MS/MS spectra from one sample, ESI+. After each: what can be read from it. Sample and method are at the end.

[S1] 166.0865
strong (>30%): 84.9602 120.0809 [C8H10N+ (CH2O2 lost)]
medium (5-30%): 103.0545 [C8H7+ (CH5NO2 lost)] 121.0844 130.9819 144.9974
weak (<5%): 107.0493 131.0492 143.0018 166.0860 [precursor]
Best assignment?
Ion formula C9H12NO2+; adduct and structure open. Class: Carboxylic acids and derivatives. May be an in-source fragment. (p = 1.00). It comes off at 30 s.

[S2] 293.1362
strong (>30%): 121.0286 [C7H5O2+] 137.0457 [C4H9O5+] 291.1556 293.1353 [precursor]
medium (5-30%): 55.0186 [C3H3O+] 55.0550 [C4H7+] 56.9656 57.0342 [C3H5O+] 59.0498 [C3H7O+] 67.0549 [C5H7+] 69.0706 [C5H9+] 71.0128 [C3H3O2+] 79.0548 [C6H7+] 81.0340 [C5H5O+] 81.0703 [C6H9+] 83.0498 [C5H7O+] 85.0290 [C4H5O2+] 91.0547 [C7H7+] 93.0703 [C7H9+] 95.0495 [C6H7O+] 95.0860 [C7H11+] 97.0651 [C6H9O+] 101.0601 [C5H9O2+] 105.0703 [C8H9+] 107.0495 [C7H7O+] 107.0858 [C8H11+] 119.0859 [C9H11+] 123.0439 [C7H7O2+] 167.0338 [C8H7O4+] 175.0017 197.0444 229.0754 273.1173 274.0921 291.1209 291.1943
Which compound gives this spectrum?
Ion formula C14H22NaO5+; adduct and structure open. This ion alone may not settle the call. (p = 0.94). It comes off at 146 s.

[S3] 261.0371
strong (>30%): 85.0289 [C4H5O2+] 98.9846 [H4O4P+] 236.9409
medium (5-30%): 59.0499 [C3H7O+] 60.0815 69.0342 [C4H5O+] 81.0341 [C5H5O+] 84.0814 109.0287 [C6H5O2+] 127.0392 [C6H7O3+] 132.0770 136.0619 145.0494 181.9794 199.9901 218.9304 237.9415 238.9359 254.9512 261.0374 [precursor]
weak (<5%): 56.9656 57.0343 84.0448 84.9603 86.0970 88.0398 97.0288 103.0394 126.0223 136.9314 144.1021 154.9419 156.9749 163.9688 197.9527 243.0262
Best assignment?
Ion C6H14O9P+, likely [M+H]+ of C6H13O9P; structure open. (p = 0.96). It comes off at 23 s.

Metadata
Sample origin: Mus musculus
MS platform: Q Exactive
Method: C8 column, positive mode, Q Exactive
Latitude and longitude as deposited: 35.19 N, 97.44 W
Extract: methanol-water (1:1)
Material: heart slices
Project: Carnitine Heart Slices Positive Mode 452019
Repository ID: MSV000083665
